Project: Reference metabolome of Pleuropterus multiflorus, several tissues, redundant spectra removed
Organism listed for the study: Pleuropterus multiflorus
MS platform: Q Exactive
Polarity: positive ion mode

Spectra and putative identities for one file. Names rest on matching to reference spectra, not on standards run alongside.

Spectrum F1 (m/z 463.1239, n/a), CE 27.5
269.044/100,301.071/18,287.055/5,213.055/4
Composition C22H23O11+; not identified further. Likely class: Benzopyrans.
Peaks:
213.055 = C13H9O3+
269.044 = C15H9O5+ loss of C7H14O6
287.055 = C15H11O6+ loss of C7H12O5
301.071 = C16H13O6+ loss of C6H10O5

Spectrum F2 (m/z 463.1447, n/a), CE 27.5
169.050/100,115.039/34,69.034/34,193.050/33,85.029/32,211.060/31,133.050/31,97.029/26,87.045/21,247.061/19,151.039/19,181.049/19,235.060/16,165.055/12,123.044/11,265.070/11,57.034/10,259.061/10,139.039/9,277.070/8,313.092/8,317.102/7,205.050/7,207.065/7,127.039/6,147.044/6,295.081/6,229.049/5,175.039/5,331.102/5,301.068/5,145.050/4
C19H27O13+; most likely C19H26O13 as [M+H]+. No structure assigned. Likely class: Organooxygen compounds.
Structure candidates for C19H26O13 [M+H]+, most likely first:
CC(=O)c1c(O)cc(O)cc1OC1OC(COC2OCC(O)(CO)C2O)C(O)C(O)C1O (in silico) (0.09)
CC(=O)c1c(O)cc(OC2OC(COC3OCC(O)(CO)C3O)C(O)C(O)C2O)cc1O (in silico) (0.06)
CC(=O)c1c(O)cc(OC2OC(CO)C(O)C(O)C2OC2OCC(O)(CO)C2O)cc1O (in silico) (0.03)
not listed (0.82)
Peaks:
57.034 = C3H5O+
69.034 = C4H5O+
85.029 = C4H5O2+
87.045 = C4H7O2+
97.029 = C5H5O2+
115.039 = C5H7O3+
123.044 = C7H7O2+
127.039 = C6H7O3+
133.050 = C5H9O4+
139.039 = C7H7O3+
145.050 = C6H9O4+
147.044 = C9H7O2+
151.039 = C8H7O3+
165.055 = C9H9O3+
169.050 = C8H9O4+
175.039 = C10H7O3+
181.049 = C9H9O4+
193.050 = C10H9O4+
205.050 = C11H9O4+
207.065 = C11H11O4+
211.060 = C10H11O5+
229.049 = C13H9O4+
235.060 = C12H11O5+
247.061 = C13H11O5+
295.081 = C14H15O7+ loss of C5H12O6
313.092 = C14H17O8+ loss of C5H10O5
317.102 = C17H17O6+ loss of C2H10O7
331.102 = C14H19O9+ loss of C5H8O4

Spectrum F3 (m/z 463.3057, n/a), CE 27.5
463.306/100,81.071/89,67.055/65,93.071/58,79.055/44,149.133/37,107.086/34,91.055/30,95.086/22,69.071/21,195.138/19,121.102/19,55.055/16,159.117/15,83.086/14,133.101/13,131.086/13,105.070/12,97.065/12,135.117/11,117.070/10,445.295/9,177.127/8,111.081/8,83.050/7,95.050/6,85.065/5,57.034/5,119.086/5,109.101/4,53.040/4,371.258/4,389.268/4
Composition C27H43O6+; not identified further.
Peaks:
53.040 = C4H5+
55.055 = C4H7+
57.034 = C3H5O+
67.055 = C5H7+
69.071 = C5H9+
79.055 = C6H7+
81.071 = C6H9+
83.050 = C5H7O+
83.086 = C6H11+
85.065 = C5H9O+
91.055 = C7H7+
93.071 = C7H9+
95.050 = C6H7O+
95.086 = C7H11+
97.065 = C6H9O+
105.070 = C8H9+
107.086 = C8H11+
109.101 = C8H13+
111.081 = C7H11O+
117.070 = C9H9+
119.086 = C9H11+
121.102 = C9H13+
131.086 = C10H11+
133.101 = C10H13+
135.117 = C10H15+
149.133 = C11H17+
159.117 = C12H15+
177.127 = C12H17O+
195.138 = C12H19O2+
371.258 = C24H35O3+ loss of C3H8O3
389.268 = C24H37O4+ loss of C3H6O2
445.295 = C27H41O5+ loss of H2O
463.306 = precursor

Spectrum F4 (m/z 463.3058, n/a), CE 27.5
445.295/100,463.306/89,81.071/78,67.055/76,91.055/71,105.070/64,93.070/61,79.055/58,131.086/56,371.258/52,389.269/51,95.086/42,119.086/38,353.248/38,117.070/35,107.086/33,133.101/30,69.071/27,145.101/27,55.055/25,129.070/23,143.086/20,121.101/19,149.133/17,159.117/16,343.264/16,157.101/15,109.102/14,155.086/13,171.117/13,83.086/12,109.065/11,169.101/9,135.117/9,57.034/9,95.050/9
Composition C27H43O6+; not identified further.
Peaks:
55.055 = C4H7+
57.034 = C3H5O+
67.055 = C5H7+
69.071 = C5H9+
79.055 = C6H7+
81.071 = C6H9+
83.086 = C6H11+
91.055 = C7H7+
93.070 = C7H9+
95.050 = C6H7O+
95.086 = C7H11+
105.070 = C8H9+
107.086 = C8H11+
109.065 = C7H9O+
109.102 = C8H13+
117.070 = C9H9+
119.086 = C9H11+
121.101 = C9H13+
129.070 = C10H9+
131.086 = C10H11+
133.101 = C10H13+
135.117 = C10H15+
143.086 = C11H11+
145.101 = C11H13+
149.133 = C11H17+
155.086 = C12H11+
157.101 = C12H13+
159.117 = C12H15+
169.101 = C13H13+
171.117 = C13H15+
343.264 = C23H35O2+ loss of C4H8O4
353.248 = C24H33O2+ loss of C3H10O4
371.258 = C24H35O3+ loss of C3H8O3
389.269 = C24H37O4+ loss of C3H6O2
445.295 = C27H41O5+ loss of H2O
463.306 = precursor

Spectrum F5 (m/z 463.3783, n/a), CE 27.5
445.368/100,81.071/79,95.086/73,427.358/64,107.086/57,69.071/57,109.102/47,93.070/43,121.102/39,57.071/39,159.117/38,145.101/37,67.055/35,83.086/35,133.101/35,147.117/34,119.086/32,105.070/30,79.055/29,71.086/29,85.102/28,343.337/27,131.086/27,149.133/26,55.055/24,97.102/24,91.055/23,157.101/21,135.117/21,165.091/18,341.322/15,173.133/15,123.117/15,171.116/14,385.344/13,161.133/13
C29H51O4+; most likely C29H50O4 as [M+H]+. No structure assigned.
Structure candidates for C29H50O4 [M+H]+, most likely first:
CCC(CCC(C)C1CCC2C3COC(=O)C4CC(O)C(O)CC4(C)C3CCC12C)C(C)C (0.29)
not listed (0.71)
Peaks:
55.055 = C4H7+
57.071 = C4H9+
67.055 = C5H7+
69.071 = C5H9+
71.086 = C5H11+
79.055 = C6H7+
81.071 = C6H9+
83.086 = C6H11+
85.102 = C6H13+
91.055 = C7H7+
93.070 = C7H9+
95.086 = C7H11+
97.102 = C7H13+
105.070 = C8H9+
107.086 = C8H11+
109.102 = C8H13+
119.086 = C9H11+
121.102 = C9H13+
123.117 = C9H15+
131.086 = C10H11+
133.101 = C10H13+
135.117 = C10H15+
145.101 = C11H13+
147.117 = C11H15+
149.133 = C11H17+
157.101 = C12H13+
159.117 = C12H15+
161.133 = C12H17+
165.091 = C10H13O2+
171.116 = C13H15+
173.133 = C13H17+
341.322 = C25H41+ loss of C4H10O4
343.337 = C25H43+ loss of C4H8O4
427.358 = C29H47O2+ loss of 2 H2O
445.368 = C29H49O3+ loss of H2O

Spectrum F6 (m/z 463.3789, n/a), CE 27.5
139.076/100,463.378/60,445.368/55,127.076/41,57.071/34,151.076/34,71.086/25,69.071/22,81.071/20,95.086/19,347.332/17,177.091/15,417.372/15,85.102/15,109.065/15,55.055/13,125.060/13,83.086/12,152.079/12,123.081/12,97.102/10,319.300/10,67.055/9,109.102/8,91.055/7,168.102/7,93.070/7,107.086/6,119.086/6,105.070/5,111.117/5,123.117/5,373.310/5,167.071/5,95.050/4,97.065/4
Composition C29H51O4+; not identified further.
Peaks:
55.055 = C4H7+
57.071 = C4H9+
67.055 = C5H7+
69.071 = C5H9+
71.086 = C5H11+
81.071 = C6H9+
83.086 = C6H11+
85.102 = C6H13+
91.055 = C7H7+
93.070 = C7H9+
95.050 = C6H7O+
95.086 = C7H11+
97.065 = C6H9O+
97.102 = C7H13+
105.070 = C8H9+
107.086 = C8H11+
109.065 = C7H9O+
109.102 = C8H13+
111.117 = C8H15+
119.086 = C9H11+
123.081 = C8H11O+
123.117 = C9H15+
125.060 = C7H9O2+
127.076 = C7H11O2+
139.076 = C8H11O2+
151.076 = C9H11O2+
167.071 = C9H11O3+
177.091 = C11H13O2+
319.300 = C22H39O+ loss of C7H12O3
347.332 = C24H43O+ loss of C5H8O3
373.310 = C25H41O2+ loss of C4H10O2
417.372 = C28H49O2+ loss of CH2O2
445.368 = C29H49O3+ loss of H2O
463.378 = precursor

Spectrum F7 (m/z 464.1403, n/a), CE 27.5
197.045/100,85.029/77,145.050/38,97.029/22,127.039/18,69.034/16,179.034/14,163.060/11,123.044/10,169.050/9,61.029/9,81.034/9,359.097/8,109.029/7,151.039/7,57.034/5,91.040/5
Best ion formula, uncertain: C18H26NO13+.
Peaks:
57.034 = C3H5O+
61.029 = C2H5O2+
69.034 = C4H5O+
81.034 = C5H5O+
85.029 = C4H5O2+
91.040 = C3H7O3+
97.029 = C5H5O2+
109.029 = C6H5O2+
123.044 = C7H7O2+
127.039 = C6H7O3+
145.050 = C6H9O4+
151.039 = C8H7O3+
163.060 = C6H11O5+
169.050 = C8H9O4+
179.034 = C9H7O4+
197.045 = C9H9O5+
359.097 = C15H19O10+ loss of C3H7NO3

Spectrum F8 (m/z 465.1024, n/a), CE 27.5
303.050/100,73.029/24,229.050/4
Putatively Hyperoside (C21H20O12, [M+H]+): O=c1c(OC2OC(CO)C(O)C(O)C2O)c(-c2ccc(O)c(O)c2)oc2cc(O)cc(O)c12 Ambiguous: Spiraeoside (O=c1c(O)c(-c2ccc(OC3OC(CO)C(O)C(O)C3O)c(O)c2)oc2cc(O)cc(O)c12) fits too. Class: Flavonoids.
Peaks:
229.050 = C13H9O4+
303.050 = C15H11O7+ loss of C6H10O5

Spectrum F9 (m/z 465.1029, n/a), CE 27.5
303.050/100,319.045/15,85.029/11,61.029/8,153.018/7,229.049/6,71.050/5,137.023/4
Level 2: Hyperoside | C21H20O12 | [M+H]+ | O=c1c(OC2OC(CO)C(O)C(O)C2O)c(-c2ccc(O)c(O)c2)oc2cc(O)cc(O)c12 Could also be Isoquercitroside (O=c1c(OC2OC(C(O)CO)C(O)C2O)c(-c2ccc(O)c(O)c2)oc2cc(O)cc(O)c12). Belongs to Phenylpropanoids and polyketides / Flavonoids.
Peaks:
61.029 = C2H5O2+
85.029 = C4H5O2+
137.023 = C7H5O3+
153.018 = C7H5O4+
229.049 = C13H9O4+
303.050 = C15H11O7+ loss of C6H10O5

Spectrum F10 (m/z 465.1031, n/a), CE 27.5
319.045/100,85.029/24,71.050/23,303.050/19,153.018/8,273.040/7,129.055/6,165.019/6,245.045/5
Level 2: Myricitrin | C21H20O12 | [M+H]+ | CC1OC(Oc2c(-c3cc(O)c(O)c(O)c3)oc3cc(O)cc(O)c3c2=O)C(O)C(O)C1O Stereochemistry is not determined. (Phenylpropanoids and polyketides > Flavonoids).
Peaks:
71.050 = C4H7O+
85.029 = C4H5O2+
129.055 = C6H9O3+
153.018 = C7H5O4+
165.019 = C8H5O4+
245.045 = C13H9O5+
273.040 = C14H9O6+ loss of C7H12O6
303.050 = C15H11O7+ loss of C6H10O5
319.045 = C15H11O8+ loss of C6H10O4

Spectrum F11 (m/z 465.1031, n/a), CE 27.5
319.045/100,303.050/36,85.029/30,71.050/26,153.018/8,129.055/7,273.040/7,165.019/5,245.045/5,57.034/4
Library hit: Myricitrin; C21H20O12; [M+H]+; c1(O)cc(O)cc2oc(-c3cc(O)c(O)c(O)c3)c(OC3OC(C)C(O)C(O)C3O)c(=O)c12. Isomers are not excluded. Class: Phenylpropanoids and polyketides / Flavonoids.
Peaks:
71.050 = C4H7O+
85.029 = C4H5O2+
129.055 = C6H9O3+
153.018 = C7H5O4+
165.019 = C8H5O4+
245.045 = C13H9O5+
273.040 = C14H9O6+ loss of C7H12O6
303.050 = C15H11O7+ loss of C6H10O5
319.045 = C15H11O8+ loss of C6H10O4

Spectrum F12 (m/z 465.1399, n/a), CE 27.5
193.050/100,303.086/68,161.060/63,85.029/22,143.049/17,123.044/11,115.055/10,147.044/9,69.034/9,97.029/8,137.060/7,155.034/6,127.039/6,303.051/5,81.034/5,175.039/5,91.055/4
Composition C22H25O11+; not identified further.
Peaks:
69.034 = C4H5O+
81.034 = C5H5O+
85.029 = C4H5O2+
91.055 = C7H7+
97.029 = C5H5O2+
115.055 = C9H7+
123.044 = C7H7O2+
127.039 = C6H7O3+
137.060 = C8H9O2+
143.049 = C10H7O+
147.044 = C9H7O2+
155.034 = C7H7O4+
161.060 = C10H9O2+
175.039 = C10H7O3+
193.050 = C10H9O4+
303.051 = C15H11O7+ loss of C7H14O4
303.086 = C16H15O6+ loss of C6H10O5

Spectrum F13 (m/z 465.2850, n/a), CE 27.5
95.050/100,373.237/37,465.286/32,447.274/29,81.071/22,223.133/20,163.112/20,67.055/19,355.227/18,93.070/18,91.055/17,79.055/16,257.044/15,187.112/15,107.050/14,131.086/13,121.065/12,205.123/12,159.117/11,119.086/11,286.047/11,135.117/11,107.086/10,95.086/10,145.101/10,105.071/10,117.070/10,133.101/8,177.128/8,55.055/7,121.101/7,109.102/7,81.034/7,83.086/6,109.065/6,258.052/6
The ion is best explained as C26H41O7+.
Peaks:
55.055 = C4H7+
67.055 = C5H7+
79.055 = C6H7+
81.034 = C5H5O+
81.071 = C6H9+
83.086 = C6H11+
91.055 = C7H7+
93.070 = C7H9+
95.050 = C6H7O+
95.086 = C7H11+
105.071 = C8H9+
107.050 = C7H7O+
107.086 = C8H11+
109.065 = C7H9O+
109.102 = C8H13+
117.070 = C9H9+
119.086 = C9H11+
121.065 = C8H9O+
121.101 = C9H13+
131.086 = C10H11+
133.101 = C10H13+
135.117 = C10H15+
145.101 = C11H13+
159.117 = C12H15+
163.112 = C11H15O+
177.128 = C12H17O+
187.112 = C13H15O+
205.123 = C13H17O2+
223.133 = C13H19O3+
355.227 = C23H31O3+ loss of C3H10O4
373.237 = C23H33O4+ loss of C3H8O3
447.274 = C26H39O6+ loss of H2O
465.286 = precursor

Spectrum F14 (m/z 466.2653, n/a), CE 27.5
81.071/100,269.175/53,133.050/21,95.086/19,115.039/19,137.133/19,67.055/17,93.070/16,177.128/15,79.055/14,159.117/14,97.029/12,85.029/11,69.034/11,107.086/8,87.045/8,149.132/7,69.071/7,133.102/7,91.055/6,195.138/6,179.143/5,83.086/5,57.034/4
C21H40NO10+; most likely C21H36O10 as [M+NH4]+. No structure assigned.
Peaks:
57.034 = C3H5O+
67.055 = C5H7+
69.034 = C4H5O+
69.071 = C5H9+
79.055 = C6H7+
81.071 = C6H9+
83.086 = C6H11+
85.029 = C4H5O2+
87.045 = C4H7O2+
91.055 = C7H7+
93.070 = C7H9+
95.086 = C7H11+
97.029 = C5H5O2+
107.086 = C8H11+
115.039 = C5H7O3+
133.050 = C5H9O4+
133.102 = C10H13+
137.133 = C10H17+
149.132 = C11H17+
159.117 = C12H15+
177.128 = C12H17O+
179.143 = C12H19O+
195.138 = C12H19O2+
269.175 = C15H25O4+ loss of C6H15NO6

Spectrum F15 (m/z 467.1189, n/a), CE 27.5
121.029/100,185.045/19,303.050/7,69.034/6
C21H23O12+; most likely C21H22O12 as [M+H]+. No structure assigned.
Peaks:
69.034 = C4H5O+
121.029 = C7H5O2+
185.045 = C8H9O5+
303.050 = C15H11O7+ loss of C6H12O5

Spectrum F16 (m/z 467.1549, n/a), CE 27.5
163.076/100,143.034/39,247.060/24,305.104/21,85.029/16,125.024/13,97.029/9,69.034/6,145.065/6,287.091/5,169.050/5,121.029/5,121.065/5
C22H27O11+; most likely C22H26O11 as [M+H]+. No structure assigned.
Peaks:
69.034 = C4H5O+
85.029 = C4H5O2+
97.029 = C5H5O2+
121.029 = C7H5O2+
121.065 = C8H9O+
125.024 = C6H5O3+
143.034 = C6H7O4+
145.065 = C10H9O+
163.076 = C10H11O2+
169.050 = C8H9O4+
247.060 = C13H11O5+
287.091 = C16H15O5+ loss of C6H12O6

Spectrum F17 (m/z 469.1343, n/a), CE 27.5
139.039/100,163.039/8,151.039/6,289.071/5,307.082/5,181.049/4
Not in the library, but it fragments like Catechin 3-O-glucose (OCC1OC(OC2Cc3c(O)cc(O)cc3OC2c2ccc(O)c(O)c2)C(O)C(O)C1O) offset by +15.9949 = +O. Ion C21H25O12+, neutral C21H24O12. Most simply an extra oxygen (hydroxylated or oxidized form), position undetermined. The scaffold is a hypothesis.
Peaks:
139.039 = C7H7O3+
151.039 = C8H7O3+
163.039 = C9H7O3+
181.049 = C9H9O4+
289.071 = C15H13O6+ loss of C6H12O6
307.082 = C15H15O7+ loss of C6H10O5

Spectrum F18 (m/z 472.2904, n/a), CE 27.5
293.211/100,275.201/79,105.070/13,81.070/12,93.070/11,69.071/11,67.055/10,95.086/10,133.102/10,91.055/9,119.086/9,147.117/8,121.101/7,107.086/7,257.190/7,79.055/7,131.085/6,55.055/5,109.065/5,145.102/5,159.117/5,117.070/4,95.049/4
C24H42NO8+; most likely C24H38O8 as [M+NH4]+. No structure assigned.
Peaks:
55.055 = C4H7+
67.055 = C5H7+
69.071 = C5H9+
79.055 = C6H7+
81.070 = C6H9+
91.055 = C7H7+
93.070 = C7H9+
95.049 = C6H7O+
95.086 = C7H11+
105.070 = C8H9+
107.086 = C8H11+
109.065 = C7H9O+
117.070 = C9H9+
119.086 = C9H11+
121.101 = C9H13+
131.085 = C10H11+
133.102 = C10H13+
145.102 = C11H13+
147.117 = C11H15+
159.117 = C12H15+
257.190 = C18H25O+
275.201 = C18H27O2+ loss of C6H15NO6
293.211 = C18H29O3+ loss of C6H13NO5
